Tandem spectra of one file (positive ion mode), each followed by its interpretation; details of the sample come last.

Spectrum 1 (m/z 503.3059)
87.043	0.06 = C4H7O2+
89.059	0.79 = C4H9O2+ (*CCOCCO)
131.069	0.05
133.085	1.00
134.087	0.07
175.095	0.04
177.111	0.66
221.137	0.18 = C10H21O5+ (*CCOCCOCCOCCOCCO)
265.164	0.08 = C12H25O6+ (*CCOCCOCCOCCOCCOCCO)
283.175	0.04 = C12H27O7+ (*OCCOCCOCCOCCOCCOCCO)
309.190	0.07
415.256	0.04
459.280	0.07
503.305	0.90 = C22H47O12+ (precursor)
Which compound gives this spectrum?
[M+H]+ of undecaethylene glycol (C22H46O12); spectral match. OCCOCCOCCOCCOCCOCCOCCOCCOCCOCCOCCO. Belongs to Organooxygen compounds. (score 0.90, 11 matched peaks). RT 2.8 min.

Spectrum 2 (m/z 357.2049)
121.063	0.29
135.080	0.21 = C9H11O+
147.078	0.20
173.094	0.13
203.141	0.14
225.126	0.11 = C16H17O+
253.160	0.14 = C18H21O+
265.157	0.25 = C19H21O+ loss of C3H8O3
266.162	0.10
293.190	0.23 = C21H25O+ loss of CH2O2 + H2O
311.200	0.34 = C21H27O2+ loss of CH2O2
339.194	1.00 = C22H27O3+ loss of H2O
340.197	0.18
357.208	0.17 = C22H29O4+ (precursor)
What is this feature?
Ion C22H29O4+, likely [M+H]+ of C22H28O4; structure open. Likely class: Steroids and steroid derivatives. RT 4.1 min.
Chance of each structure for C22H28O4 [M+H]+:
- CC(C(=O)O)C1CCC2C3CCC4=CC(=O)C=CC4(C)C3C(=O)CC12C (0.08)
- CC1CC2C3CCC4=CC(=O)C=CC4(C)C3CCC2(C)C1C(=O)C(=O)O (0.05)
- CC(C(=O)O)C1CCC2C3CCC4=CC(=O)C=CC4(C)C3CC(=O)C12C (in silico) (0.05)
- CC1CC2C3CCC4=CC(=O)C=CC4(C)C34OC4CC2(C)C1C(=O)CO (0.04)
- none of these (0.78)

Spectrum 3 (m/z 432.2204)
102.065	0.05
117.069	0.05 = C9H9+
131.103	0.07
133.101	0.16 = C10H13+
135.077	0.07
175.112	0.46 = C12H15O+
220.884	0.07
235.132	1.00 = C14H19O3+
247.092	0.05
268.041	0.05
295.155	0.77 = C16H23O5+
296.156	0.13
355.180	0.12
371.140	0.05
Best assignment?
Ion C20H34NO9+, likely [M+NH4]+ of C20H30O9; structure open. Likely class: Carboxylic acids and derivatives. RT 4.2 min.
Chance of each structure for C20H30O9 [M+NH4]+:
- C=C(CCOC(C)=O)CC1CC(OC(C)=O)C(OC(C)=O)C(CCOC(C)=O)O1 (0.13)
- CC(=O)OC(C)C(OC(C)=O)C(OC(C)=O)C(CCC1CCCC1=O)OC(C)=O (in silico) (0.03)
- none of these (0.84)

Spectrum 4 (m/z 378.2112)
79.053	0.20 = C6H7+
93.067	0.18
121.100	1.00 = C9H13+
135.117	0.10 = C10H15+
161.132	0.08 = C12H17+
177.128	0.09 = C12H17O+
179.142	0.05 = C12H19O+
237.149	0.22 = C14H21O3+
239.163	0.22 = C14H23O3+
241.141	0.11
299.180	0.18
301.163	0.70 = C15H25O6+ loss of C2H7NO2
302.172	0.10
319.148	0.15
What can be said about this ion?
Ion C17H32NO8+, likely [M+NH4]+ of C17H28O8; structure open. Likely class: Carboxylic acids and derivatives. RT 4.6 min.
Chance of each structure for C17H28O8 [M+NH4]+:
- [5-acetyloxy-3,3-bis(2-acetyloxyethyl)pentyl] acetate, CC(=O)OCCC(CCOC(C)=O)(CCOC(C)=O)CCOC(C)=O (0.14)
- 4,6,8-triacetyloxynonan-2-yl acetate, CC(=O)OC(C)CC(CC(CC(C)OC(C)=O)OC(C)=O)OC(C)=O (0.11)
- [(2R,3R,4R,5S)-3,4,5-triacetyloxynonan-2-yl] acetate, CCCCC(OC(C)=O)C(OC(C)=O)C(OC(C)=O)C(C)OC(C)=O (0.06)
- CC(=O)OCC(CCCCCC(COC(C)=O)OC(C)=O)OC(C)=O (in silico) (0.03)
- none of these (0.66)

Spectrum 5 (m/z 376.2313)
81.068	0.08
95.084	0.10
119.083	0.29
121.101	0.90 = C9H13+
125.094	0.10
149.095	0.10 = C10H13O+
161.132	0.75 = C12H17+
179.142	0.29 = C12H19O+
239.162	0.48
297.169	0.10 = C16H25O5+ loss of C2H9NO2
299.184	1.00 = C16H27O5+ loss of C2H7NO2
300.192	0.16
301.157	0.17
358.986	0.09
What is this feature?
Ion C18H34NO7+, likely [M+NH4]+ of C18H30O7; structure open. RT 4.6 min.

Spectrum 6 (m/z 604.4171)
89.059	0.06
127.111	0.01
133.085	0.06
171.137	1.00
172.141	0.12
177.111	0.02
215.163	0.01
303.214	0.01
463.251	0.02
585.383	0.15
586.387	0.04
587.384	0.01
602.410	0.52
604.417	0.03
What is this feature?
Not annotated. RT 4.9 min.

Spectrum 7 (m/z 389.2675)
145.099	0.11
147.115	0.13
199.149	0.10
213.162	0.06 = C16H21+
309.258	0.13 = C23H33+ loss of CH4O4
325.252	0.33 = C23H33O+ loss of CH2O2 + H2O
326.255	0.09
335.234	0.09
353.246	0.15 = C24H33O2+ loss of 2 H2O
355.262	0.19
371.256	1.00 = C24H35O3+ loss of H2O
372.260	0.18
373.274	0.23
389.268	0.13 = C24H37O4+ (precursor)
Best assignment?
Ion formula C24H37O4+; adduct and structure open. Likely class: Steroids and steroid derivatives. Possibly formed in the source. RT 5.1 min.

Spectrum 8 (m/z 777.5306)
145.101	0.06 = C11H13+
147.115	0.07
199.145	0.05
289.131	0.05
307.244	0.05
325.251	0.45 = C23H33O+
326.253	0.17
335.236	0.05 = C24H31O+
353.247	0.19 = C24H33O2+
371.258	1.00 = C24H35O3+
372.259	0.33
373.264	0.06
389.267	0.97 = C24H37O4+
390.271	0.31
Best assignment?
Ion formula C48H73O8+; adduct and structure open. Likely class: Steroids and steroid derivatives. RT 5.1 min.

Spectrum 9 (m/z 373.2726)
101.058	0.10
133.107	0.11
171.110	0.12
193.123	0.14
195.146	0.11
213.161	0.12
239.107	0.10
241.137	0.10
247.167	0.13 = C16H23O2+
337.253	0.19 = C24H33O+ loss of 2 H2O
355.263	1.00 = C24H35O2+ loss of H2O
356.268	0.15
371.163	0.23
373.270	0.42 = C24H37O3+ (precursor)
Best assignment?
Ion formula C24H37O3+; adduct and structure open. Likely class: Steroids and steroid derivatives. RT 5.4 min.

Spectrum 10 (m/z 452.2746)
109.105	0.10
121.100	0.13 = C9H13+
171.133	0.12
280.258	0.11
311.256	1.00 = C19H35O3+
312.258	0.37
391.219	0.11
392.240	0.12
417.298	0.12
421.150	0.12
434.271	0.33
445.164	0.13
450.215	0.14
452.270	0.76
Which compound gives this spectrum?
[M+H]+ of LPE 16:1, C21H42NO7P (rule-based lipid annotation). RT 5.4 min.

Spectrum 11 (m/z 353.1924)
95.084	0.02 = C7H11+
109.101	0.02 = C8H13+
110.102	0.01
151.146	0.05
159.088	0.01
175.150	0.01
233.151	0.03 = C13H22NaO2+
291.193	0.03 = C16H28NaO3+ loss of CH2O3
293.172	0.15 = C15H26NaO4+ loss of C2H4O2
294.177	0.01
295.180	0.02
351.177	0.02
351.210	0.08
353.193	1.00 = C17H30NaO6+ (precursor)
Best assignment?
Ion C17H30NaO6+, likely [M+Na]+ of C17H30O6; structure open. RT 5.5 min.
Chance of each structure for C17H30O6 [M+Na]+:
- (3,7-diacetyloxy-2,8-dimethylnonan-5-yl) acetate, CC(=O)OC(CC(OC(C)=O)C(C)C)CC(OC(C)=O)C(C)C (0.11)
- 2,2-bis(acetyloxymethyl)nonyl acetate, CCCCCCCC(COC(C)=O)(COC(C)=O)COC(C)=O (0.11)
- none of these (0.78)

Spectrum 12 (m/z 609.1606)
163.038	0.36 = C9H7O3+
193.048	0.28
199.167	0.18
207.064	1.00 = C11H11O4+
208.066	0.12
237.075	0.65 = C12H13O5+
238.075	0.11
399.107	0.44 = C21H19O8+
429.118	0.45 = C22H21O9+
577.130	0.10 = C30H25O12+ loss of CH4O
591.151	0.26 = C31H27O12+ loss of H2O
605.353	0.20
606.352	0.48
607.353	0.20
Best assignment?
Ion C31H29O13+, likely [M+H]+ of C31H28O13; structure open. RT 5.6 min.

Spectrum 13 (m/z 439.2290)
93.068	0.02
95.083	0.02
109.100	0.02 = C8H13+
121.100	0.02 = C9H13+
177.162	0.06
178.165	0.02
259.167	0.04 = C15H24NaO2+
319.186	0.11 = C17H28NaO4+
320.184	0.02
379.208	0.22 = C19H32NaO6+ loss of C2H4O2
380.206	0.02
423.328	0.02
437.247	0.10
439.230	1.00 = C21H36NaO8+ (precursor)
Which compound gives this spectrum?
Ion C21H36NaO8+, likely [M+Na]+ of C21H36O8; structure open. Likely class: Carboxylic acids and derivatives. RT 5.7 min.

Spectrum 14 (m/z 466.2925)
89.062	0.03
155.012	0.03
171.136	0.13
216.063	0.06 = C5H15NO6P+
252.240	0.03
294.277	0.10 = C19H36NO+
313.272	0.09 = C19H37O3+
325.273	1.00 = C20H37O3+
326.276	0.24
393.246	0.02
405.241	0.05 = C20H38O6P+ loss of C2H7NO
448.282	0.26 = C22H43NO6P+ loss of H2O
449.279	0.05
466.291	0.57 = C22H45NO7P+ (precursor)
Identity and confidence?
LPE 17:1, C22H44NO7P, [M+H]+; lysophosphatidylethanolamine by its class-specific fragments. Double-bond position and branching are not determined. RT 5.7 min.

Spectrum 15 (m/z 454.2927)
142.025	0.01
155.009	0.02
198.052	0.01
216.062	0.05 = C5H15NO6P+
282.279	0.09 = C18H36NO+
283.280	0.02
313.273	1.00 = C19H37O3+
314.276	0.20
315.279	0.02
393.240	0.07 = C19H38O6P+ loss of C2H7NO
394.242	0.01
436.282	0.21 = C21H43NO6P+ loss of H2O
437.286	0.05
454.293	0.56 = C21H45NO7P+ (precursor)
What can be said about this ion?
LPE 16:0, C21H44NO7P, [M+H]+; lysophosphatidylethanolamine by its class-specific fragments. Branching and the place of the chain on the backbone are not determined. RT 5.8 min.

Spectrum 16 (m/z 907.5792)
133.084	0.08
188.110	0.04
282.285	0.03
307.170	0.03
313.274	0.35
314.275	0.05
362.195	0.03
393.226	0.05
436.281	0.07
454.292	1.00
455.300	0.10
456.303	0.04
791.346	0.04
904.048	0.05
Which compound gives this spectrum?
Ion formula C42H89N2O14P2+; adduct and structure open. Likely class: Glycerophospholipids. RT 5.8 min.

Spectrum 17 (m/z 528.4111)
85.100	0.09 = C6H13+
89.059	0.30 = C4H9O2+
133.085	0.27 = C6H13O3+
177.111	0.15
221.133	0.05 = C17H17+
273.243	0.06 = C16H33O3+
371.228	0.24 = C16H35O9+
465.244	0.07
511.384	0.83 = C26H55O9+ loss of NH3
512.387	0.21
513.381	0.06
525.267	0.46
526.270	0.22
528.410	1.00 = C26H58NO9+ (precursor)
Annotation?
Ion C26H58NO9+, likely [M+NH4]+ of C26H54O9; structure open. Likely class: Organooxygen compounds. RT 5.9 min.
Chance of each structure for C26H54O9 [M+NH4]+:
- CCCCCCCCCCOCCOCCOCCOCCOCCOCCOCCOCCO (0.45)
- CC(C)CCCCCCCOCCOCCOCCOCCOCCOCCOCCOCCO (0.05)
- CCCCCC(CCC)COCCOCCOCCOCCOCCOCCOCCOCCO (0.04)
- none of these (0.46)

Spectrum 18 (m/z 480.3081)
95.084	0.02
155.008	0.03
198.052	0.03
216.063	0.05 = C5H15NO6P+
265.251	0.03
308.296	0.11
339.288	1.00 = C21H39O3+
340.294	0.21
419.256	0.07 = C21H40O6P+ loss of C2H7NO
420.258	0.02
462.297	0.17 = C23H45NO6P+ loss of H2O
463.300	0.05
464.300	0.02
480.307	0.78 = C23H47NO7P+ (precursor)
What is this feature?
Fragments are those of a lysophosphatidylethanolamine. Mass fits LPE 18:1, C23H46NO7P, as [M+H]+. RT 5.9 min.

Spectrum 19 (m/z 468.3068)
89.058	0.06
95.084	0.11
135.117	0.09 = C10H15+
296.292	0.12
327.288	1.00 = C20H39O3+
328.294	0.29
347.214	0.13
353.153	0.12
407.248	0.21
450.301	0.26
465.289	0.09
466.260	0.05
466.303	0.06
468.306	0.63 = C22H47NO7P+ (precursor)
What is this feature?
lysophosphatidylethanolamine; LPE 17:0; C22H46NO7P; [M+H]+. The spectrum gives chain length, not branching or attachment site. RT 6.0 min.

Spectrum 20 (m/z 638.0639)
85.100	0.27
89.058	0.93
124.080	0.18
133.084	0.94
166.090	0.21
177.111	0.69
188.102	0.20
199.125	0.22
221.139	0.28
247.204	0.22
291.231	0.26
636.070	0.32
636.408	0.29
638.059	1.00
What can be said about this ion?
Unknown. RT 6.1 min.

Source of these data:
Source: Homo sapiens
Acquired on: maXis
Study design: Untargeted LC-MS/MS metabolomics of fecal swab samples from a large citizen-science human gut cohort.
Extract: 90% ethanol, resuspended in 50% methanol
Clinical group: healthy
Material: feces
Dataset: AmericanGut3K dataset
Tags: Fecal
